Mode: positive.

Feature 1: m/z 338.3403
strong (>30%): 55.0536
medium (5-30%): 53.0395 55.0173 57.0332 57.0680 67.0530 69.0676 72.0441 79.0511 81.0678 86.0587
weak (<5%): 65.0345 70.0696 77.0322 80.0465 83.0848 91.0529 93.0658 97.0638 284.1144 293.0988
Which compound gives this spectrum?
Composition C22H44NO+; not identified further. Likely class: Fatty Acyls. Eluted at 3.5 min.
Peaks:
  91.0529 C7H7+
  86.0587 C4H8NO+
  83.0848 C6H11+
  72.0441 C3H6NO+
  67.0530 C5H7+
  57.0332 C3H5O+
  55.0536 C4H7+
  55.0173 C3H3O+
  53.0395 C4H5+

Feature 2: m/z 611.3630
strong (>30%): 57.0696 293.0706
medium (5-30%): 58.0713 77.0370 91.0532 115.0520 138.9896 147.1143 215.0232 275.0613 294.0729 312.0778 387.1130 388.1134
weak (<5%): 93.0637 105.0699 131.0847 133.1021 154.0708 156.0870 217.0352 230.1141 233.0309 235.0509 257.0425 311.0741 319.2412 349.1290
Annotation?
Likely formula C40H51O3P ([M+H]+, ion C40H52O3P+). Likely class: Benzene and substituted derivatives. Eluted at 3.3 min.
Candidates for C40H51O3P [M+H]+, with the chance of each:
  CC(C)(C)c1ccc(OP(=O)(Oc2ccc(C(C)(C)C)cc2C(C)(C)C)c2ccc(-c3ccccc3)cc2)c(C(C)(C)C)c1 (0.07)
  CC(C)(C)c1ccc(OP(Oc2ccccc2-c2ccccc2)Oc2ccc(C(C)(C)C)cc2C(C)(C)C)c(C(C)(C)C)c1 (in silico) (0.05)
  CC(C)(C)c1ccc(OP(Oc2ccc(-c3ccccc3)cc2)Oc2ccc(C(C)(C)C)cc2C(C)(C)C)c(C(C)(C)C)c1 (in silico) (0.03)
  not listed (0.85)
Peaks:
  387.1130 C24H20O3P+
  91.0532 C7H7+
  77.0370 C6H5+
  57.0696 C4H9+

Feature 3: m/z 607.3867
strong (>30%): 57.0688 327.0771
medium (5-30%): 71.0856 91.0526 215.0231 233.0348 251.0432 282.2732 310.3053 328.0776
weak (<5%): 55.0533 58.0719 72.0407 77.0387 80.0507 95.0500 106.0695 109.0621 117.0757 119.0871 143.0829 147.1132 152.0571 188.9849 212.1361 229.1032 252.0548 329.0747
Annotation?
Likely formula C38H55O4P ([M+H]+, ion C38H56O4P+). Likely class: Organic phosphoric acids and derivatives. Eluted at 3.4 min.
Candidates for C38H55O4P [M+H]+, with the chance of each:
  (2-tert-butylphenyl) bis(2,4-ditert-butylphenyl) phosphate, CC(C)(C)c1ccc(OP(=O)(Oc2ccccc2C(C)(C)C)Oc2ccc(C(C)(C)C)cc2C(C)(C)C)c(C(C)(C)C)c1 (0.07)
  CC(C)(C)c1ccc(OP(=O)(Oc2ccc(C(C)(C)C)cc2C(C)(C)C)Oc2ccc(C(C)(C)C)cc2C(C)(C)C)cc1 (in silico) (0.03)
  not listed (0.90)
Peaks:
  233.0348 C12H10O3P+
  95.0500 C6H7O+
  91.0526 C7H7+
  71.0856 C5H11+
  57.0688 C4H9+

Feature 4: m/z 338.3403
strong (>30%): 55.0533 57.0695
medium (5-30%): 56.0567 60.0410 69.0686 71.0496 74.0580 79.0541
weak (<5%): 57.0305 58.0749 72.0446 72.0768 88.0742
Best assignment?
Composition C22H44NO+; not identified further. Eluted at 3.1 min.
Peaks:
  79.0541 C6H7+
  71.0496 C4H7O+
  69.0686 C5H9+
  57.0695 C4H9+
  55.0533 C4H7+

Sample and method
Source: Antarctic bacteria
Acquired on: Agilent QTOF
Medium: IMA
Study: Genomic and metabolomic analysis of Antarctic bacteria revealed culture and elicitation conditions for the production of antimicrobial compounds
Tags: Metabolome, Antarctic, Bacteria
